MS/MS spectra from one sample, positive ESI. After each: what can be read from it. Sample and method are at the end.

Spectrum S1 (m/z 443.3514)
(165.091 100)(C10H13O2+) (149.096 44)(C10H13O+) (81.070 13)(C6H9+) (95.085 12)(C7H11+) (166.094 11) (109.101 9)(C8H13+) (69.070 7)(C5H9+) (205.122 7)(C13H17O2+) (83.086 5)(C6H11+) (123.117 5)(C9H15+) (150.099 5) (191.107 5)(C12H15O2+) (151.075 4) (57.070 4) (137.133 3) (55.055 3) (177.091 3)
Identity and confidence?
The ion is C29H47O3+. Likely class: Prenol lipids. Confidence 1.00. RT = 338 s

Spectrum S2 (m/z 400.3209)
(359.294 100)(C24H39O2+ (C2H3N lost)) (135.117 81)(C10H15+) (149.133 71)(C11H17+) (95.085 66)(C7H11+) (109.101 60)(C8H13+) (81.070 59)(C6H9+) (323.273 58)(C24H35+ (C2H7NO2 lost)) (121.101 49)(C9H13+) (163.148 37)(C12H19+) (107.086 35)(C8H11+) (195.138 31)(C12H19O2+) (341.284 30)(C24H37O+ (C2H5NO lost)) (177.164 25)(C13H21+) (360.298 23) (249.185 23)(C16H25O2+ (C10H17N lost)) (123.117 23)(C9H15+) (93.070 21)(C7H9+) (189.164 20)(C14H21+)
What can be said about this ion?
The ion is C26H42NO2+. Likely class: Steroids and steroid derivatives. Confidence 0.97. RT = 344 s

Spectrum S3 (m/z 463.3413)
(81.070 100)(C6H9+) (149.096 100)(C10H13O+) (69.070 91)(C5H9+) (95.085 69)(C7H11+) (93.070 53)(C7H9+) (109.101 49)(C8H13+) (165.091 44)(C10H13O2+) (139.112 37)(C9H15O+) (107.086 36)(C8H11+) (67.054 36)(C5H7+) (121.101 35)(C9H13+) (137.060 31)(C8H9O2+) (89.060 28) (133.101 28)(C10H13+) (57.070 27)(C4H9+) (71.086 26)(C5H11+) (79.054 24)(C6H7+) (166.094 23)
What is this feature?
The ion is C28H47O5+. Confidence 0.95. RT = 340 s

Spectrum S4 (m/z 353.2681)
(261.221 100)(C18H29O+ (C3H8O3 lost)) (81.070 86)(C6H9+) (95.085 80)(C7H11+) (109.101 50)(C8H13+) (67.054 49)(C5H7+) (121.101 48)(C9H13+) (93.070 46)(C7H9+) (107.086 43)(C8H11+) (135.117 42)(C10H15+) (243.210 38)(C18H27+ (C3H10O4 lost)) (173.133 31)(C13H17+ (C8H20O4 lost)) (149.133 30)(C11H17+) (123.117 30)(C9H15+) (353.267 29)(C21H37O4+ (precursor)) (159.117 24)(C12H15+ (C9H22O4 lost)) (262.224 22) (131.086 22)(C10H11+) (163.148 22)(C12H19+ (C9H18O4 lost))
Which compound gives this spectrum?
Lipid MG 18:3 (C21H36O4, [M+H]+); chains and positions are not fixed. Confidence 0.93. RT = 356 s

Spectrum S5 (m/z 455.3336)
(455.334 100)(C24H48NaO6+ (precursor)) (115.037 53)(C3H8NaO3+) (363.287 3)(C21H40NaO3+ (C3H8O3 lost))
Which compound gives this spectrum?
Likely formula C24H48O6 ([M+Na]+, ion C24H48NaO6+). Confidence 0.97. RT = 357 s

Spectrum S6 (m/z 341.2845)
(323.273 100)(C24H35+ (H2O lost)) (341.284 69)(C24H37O+ (precursor)) (324.276 29) (213.164 25)(C16H21+ (C8H16O lost)) (95.085 23)(C7H11+) (81.070 21)(C6H9+) (135.117 21)(C10H15+) (109.101 20)(C8H13+) (85.065 17)(C5H9O+) (121.101 17)(C9H13+) (159.117 15)(C12H15+ (C12H22O lost)) (227.179 15)(C17H23+ (C7H14O lost)) (161.132 14)(C12H17+ (C12H20O lost)) (147.117 14)(C11H15+ (C13H22O lost)) (107.086 14)(C8H11+) (187.148 12)(C14H19+ (C10H18O lost)) (149.133 12)(C11H17+ (C13H20O lost)) (133.101 11)(C10H13+)
Which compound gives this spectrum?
The ion is C24H37O+. Likely class: Steroids and steroid derivatives. Confidence 1.00. Co-elutes with S2, which gives this ion as a fragment: possibly formed in the source. RT = 344 s

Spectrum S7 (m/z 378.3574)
(89.060 100) (57.070 57)(C4H9+) (195.123 45) (133.086 43) (71.086 41)(C5H11+) (85.101 22)(C6H13+) (143.107 18)(C8H15O2+) (151.096 13)(C6H15O4+) (90.063 13) (196.126 10) (343.222 9) (134.089 8) (360.326 7) (80.948 7) (86.104 6) (58.074 6) (363.311 6) (177.112 5)
What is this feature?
Likely formula C21H44O4 ([M+NH4]+, ion C21H48NO4+). Likely class: Organooxygen compounds. Confidence 0.90. RT = 370 s.
Possible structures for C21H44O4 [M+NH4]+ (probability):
- 2-[2-(2-pentadecoxyethoxy)ethoxy]ethanol, CCCCCCCCCCCCCCCOCCOCCOCCO, p=51%
- other, p=49%

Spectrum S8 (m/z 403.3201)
(149.096 100)(C10H13O+) (165.091 11)(C10H13O2+) (150.099 11) (189.128 6)(C13H17O+) (95.085 4)(C7H11+) (151.075 3) (385.311 3)
What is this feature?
The ion is C26H43O3+. Confidence 1.00. RT = 346 s

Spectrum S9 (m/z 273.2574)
(95.085 100)(C7H11+ (C13H22 lost)) (163.148 83)(C12H19+ (C8H14 lost)) (81.070 83)(C6H9+ (C14H24 lost)) (273.258 74)(C20H33+ (precursor)) (109.101 70)(C8H13+ (C12H20 lost)) (149.133 67)(C11H17+ (C9H16 lost)) (107.086 56)(C8H11+ (C12H22 lost)) (135.117 48)(C10H15+ (C10H18 lost)) (121.101 48)(C9H13+ (C11H20 lost)) (123.117 40)(C9H15+ (C11H18 lost)) (177.164 37)(C13H21+ (C7H12 lost)) (93.070 31)(C7H9+ (C13H24 lost)) (69.070 26)(C5H9+) (217.195 20)(C16H25+ (C4H8 lost)) (203.179 18)(C15H23+ (C5H10 lost)) (83.086 17)(C6H11+ (C14H22 lost)) (161.132 15)(C12H17+ (C8H16 lost)) (67.055 15)(C5H7+)
Identity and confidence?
The ion is C20H33+. Confidence 1.00. RT = 339 s

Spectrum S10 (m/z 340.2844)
(340.285 100)(C20H38NO3+ (precursor)) (60.045 35)(C2H6NO+) (69.070 25)(C5H9+) (298.274 24)(C18H36NO2+ (C2H2O lost)) (97.101 23)(C7H13+) (81.070 20)(C6H9+) (83.086 20)(C6H11+) (95.086 18)(C7H11+) (109.101 18)(C8H13+) (280.263 16)(C18H34NO+ (C2H4O2 lost)) (142.159 12)(C9H20N+ (C11H18O3 lost)) (111.117 11)(C8H15+) (263.237 11)(C18H31O+ (C2H7NO2 lost)) (133.101 9)(C10H13+) (147.117 9)(C11H15+ (C9H23NO3 lost)) (107.086 9)(C8H11+) (57.070 9)(C4H9+) (123.117 8)(C9H15+)
Which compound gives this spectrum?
The ion is C20H38NO3+. Confidence 1.00. RT = 370 s

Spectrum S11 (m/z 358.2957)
(81.070 100)(C6H9+) (109.101 86)(C8H13+) (95.085 82)(C7H11+) (67.055 59)(C5H7+) (97.101 51)(C7H13+) (173.117 43)(C9H17O3+ (C11H23NO lost)) (93.070 40)(C7H9+) (83.086 38)(C6H11+) (69.070 34)(C5H9+) (277.216 33)(C18H29O2+ (C2H11NO2 lost)) (155.107 32)(C9H15O2+) (85.065 32)(C5H9O+) (57.034 29)(C3H5O+) (149.133 27)(C11H17+) (135.117 26)(C10H15+) (107.085 26)(C8H11+) (133.101 25)(C10H13+) (123.117 24)(C9H15+)
What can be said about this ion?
The ion is C20H40NO4+. Confidence 0.99. RT = 358 s

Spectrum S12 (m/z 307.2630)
(95.085 100)(C7H11+) (81.070 93)(C6H9+) (109.101 79)(C8H13+ (C12H22O2 lost)) (57.070 72)(C4H9+) (69.070 63)(C5H9+) (90.977 58) (251.201 57)(C16H27O2+ (C4H8 lost)) (237.185 51)(C15H25O2+ (C5H10 lost)) (71.086 51)(C5H11+) (123.117 46)(C9H15+ (C11H20O2 lost)) (121.101 45)(C9H13+ (C11H22O2 lost)) (167.107 39)(C10H15O2+ (C10H20 lost)) (135.117 36)(C10H15+ (C10H20O2 lost)) (85.101 34)(C6H13+) (223.169 34)(C14H23O2+ (C6H12 lost)) (107.086 34)(C8H11+) (83.086 32)(C6H11+) (97.101 31)(C7H13+)
Which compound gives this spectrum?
The ion is C20H35O2+. Confidence 1.00. RT = 342 s

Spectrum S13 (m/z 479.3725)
(165.091 100)(C10H13O2+) (81.070 18)(C6H9+) (95.085 15)(C7H11+) (205.122 12)(C13H17O2+) (109.101 11)(C8H13+) (69.070 9)(C5H9+) (166.094 8) (149.096 8)(C10H13O+) (343.222 8) (191.107 8)(C12H15O2+) (83.086 7)(C6H11+) (123.117 7)(C9H15+) (137.133 6)(C10H17+) (425.340 6)(C29H45O2+ (3 H2O lost)) (93.070 6)(C7H9+) (135.117 6)(C10H15+) (177.091 6)(C11H13O2+) (151.076 5)(C9H11O2+)
Annotation?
Likely formula C29H50O5 ([M+H]+, ion C29H51O5+). Likely class: Prenol lipids. Confidence 0.95. RT = 337 s.
Possible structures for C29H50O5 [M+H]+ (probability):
- Cc1c(C)c2c(c(C)c1O)CCC(C)(CCCC(C)CCCC(C)(O)CCC(O)C(C)(C)O)O2, p=30%
- Cc1c(C)c2c(c(C)c1O)CCC(C)(CCCC(CO)CCCC(CO)CCCC(C)CO)O2, p=12%
- CCC(O)C(O)CCC(C)(O)CCCC(C)CCCC1(C)CCc2c(C)c(O)c(C)c(C)c2O1, p=6%
- other, p=52%

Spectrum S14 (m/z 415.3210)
(255.210 100)(C19H27+ (C8H16O3 lost)) (273.221 84)(C19H29O+ (C8H14O2 lost)) (165.091 33)(C10H13O2+) (119.086 31)(C9H11+) (95.085 29)(C7H11+) (147.117 25)(C11H15+) (69.070 24)(C5H9+) (81.070 23)(C6H9+) (161.132 23)(C12H17+) (105.070 23)(C8H9+) (109.101 22)(C8H13+) (121.101 20)(C9H13+) (151.075 19)(C9H11O2+) (173.133 18)(C13H17+) (256.214 18) (159.117 18)(C12H15+) (135.117 17)(C10H15+) (415.321 16)(C27H43O3+ (precursor))
What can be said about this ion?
Likely formula C27H42O3 ([M+H]+, ion C27H43O3+). Confidence 0.89. RT = 349 s

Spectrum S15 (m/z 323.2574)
(95.085 100)(C7H11+) (109.101 97)(C8H13+) (81.070 96)(C6H9+) (99.044 71) (123.117 69)(C9H15+) (121.101 55)(C9H13+) (135.117 55)(C10H15+ (C10H20O3 lost)) (107.085 50)(C8H11+) (69.070 45)(C5H9+) (111.117 44) (137.133 39)(C10H17+ (C10H18O3 lost)) (93.070 35)(C7H9+) (97.101 35)(C7H13+) (149.133 34)(C11H17+ (C9H18O3 lost)) (83.086 32)(C6H11+) (305.247 31)(C20H33O2+ (H2O lost)) (193.195 30) (264.268 29)
Which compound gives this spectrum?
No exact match. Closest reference: FA 20:3 ([M+H-H2O]+ 289.2526), shifted by +34.0055 (+H2O2). That gives C20H35O3+. Suggests two hydroxyls across a double bond. The scaffold is a hypothesis. RT = 349 s

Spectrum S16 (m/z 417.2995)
(165.091 100)(C10H13O2+) (137.060 17)(C8H9O2+) (205.122 15)(C13H17O2+) (149.096 13)(C10H13O+) (95.085 13)(C7H11+) (177.091 12)(C11H13O2+) (166.094 11) (81.070 11)(C6H9+) (399.289 11)(C26H39O3+ (H2O lost)) (191.107 11)(C12H15O2+) (109.101 8)(C8H13+) (203.107 8)(C13H15O2+) (163.112 8)(C11H15O+) (69.070 7)(C5H9+) (175.112 6)(C12H15O+) (417.299 6)(C26H41O4+ (precursor)) (199.112 6)(C14H15O+) (83.086 5)(C6H11+)
What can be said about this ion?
The ion is C26H41O4+. Likely class: Prenol lipids. Confidence 1.00. RT = 360 s

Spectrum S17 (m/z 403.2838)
(151.075 100)(C9H11O2+) (177.091 65)(C11H13O2+) (191.107 62)(C12H15O2+) (205.122 40)(C13H17O2+ (C12H22O2 lost)) (165.091 34)(C10H13O2+) (95.085 14)(C7H11+) (81.070 13)(C6H9+) (161.132 11)(C12H17+) (178.095 9) (69.070 9)(C5H9+) (189.091 9)(C12H13O2+) (152.079 9) (135.081 8)(C9H11O+) (385.274 8)(C25H37O3+ (H2O lost)) (185.096 8)(C13H13O+) (192.110 8) (109.101 8)(C8H13+) (107.086 7)(C8H11+)
What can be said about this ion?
The ion is C25H39O4+. Likely class: Prenol lipids. Confidence 0.99. RT = 340 s

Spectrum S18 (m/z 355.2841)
(81.070 100)(C6H9+) (355.283 95)(C21H39O4+ (precursor)) (95.085 91)(C7H11+) (109.101 55)(C8H13+) (83.086 47)(C6H11+) (69.070 42)(C5H9+) (245.226 41)(C18H29+ (C3H10O4 lost)) (67.054 40)(C5H7+) (97.101 39)(C7H13+) (133.101 33)(C10H13+) (121.101 33)(C9H13+) (71.086 32)(C5H11+) (263.237 32)(C18H31O+ (C3H8O3 lost)) (57.070 32)(C4H9+) (123.117 31)(C9H15+) (135.117 30)(C10H15+) (107.086 29)(C8H11+) (147.117 25)(C11H15+)
Annotation?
The ion is C21H39O4+. Confidence 1.00. RT = 345 s

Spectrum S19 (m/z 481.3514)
(81.070 100)(C6H9+) (95.085 94)(C7H11+) (121.101 71)(C9H13+) (93.070 61)(C7H9+) (109.101 58)(C8H13+) (67.054 58)(C5H7+) (107.085 58)(C8H11+) (149.096 49)(C10H13O+) (69.070 47)(C5H9+) (55.055 46)(C4H7+) (89.060 42) (119.086 41)(C9H11+) (135.117 41)(C10H15+) (79.054 40)(C6H7+) (145.101 38)(C11H13+) (57.070 34)(C4H9+) (111.044 33)(C6H7O2+) (187.148 32)(C14H19+)
Annotation?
Best ion formula, uncertain: C28H49O6+. Confidence 0.89. RT = 348 s

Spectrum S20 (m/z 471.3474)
(471.346 100)(C30H47O4+ (precursor)) (189.164 26)(C14H21+) (95.085 23)(C7H11+) (135.117 21)(C10H15+) (121.101 19)(C9H13+) (107.086 15)(C8H11+) (149.096 14)(C10H13O+) (109.101 14)(C8H13+) (175.148 14)(C13H19+) (235.169 13)(C15H23O2+) (119.086 13)(C9H11+) (317.211 12)(C20H29O3+ (C10H18O lost)) (81.070 11)(C6H9+) (217.159 9)(C15H21O+) (133.101 9)(C10H13+) (123.117 9)(C9H15+) (161.132 8)(C12H17+) (93.070 8)(C7H9+)
Best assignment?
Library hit: enoxolone; C30H46O4; [M+H]+; CC1(C(=O)O)CCC2(C)CCC3(C)C(=CC(=O)C4C5(C)CCC(O)C(C)(C)C5CCC43C)C2C1. The spectrum does not separate it from CC1(C(=O)O)CCC2(C)CCC3(C)C(=C2C1)CC(=O)C1C2(C)CCC(O)C(C)(C)C2CCC13C. RT = 339 s

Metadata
Organism or sample type: Homo sapiens
Instrument: Q Exactive
Study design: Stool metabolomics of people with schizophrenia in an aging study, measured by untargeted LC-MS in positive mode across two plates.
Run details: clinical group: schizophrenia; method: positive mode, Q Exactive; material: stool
Title: Schizophrenia and aging study
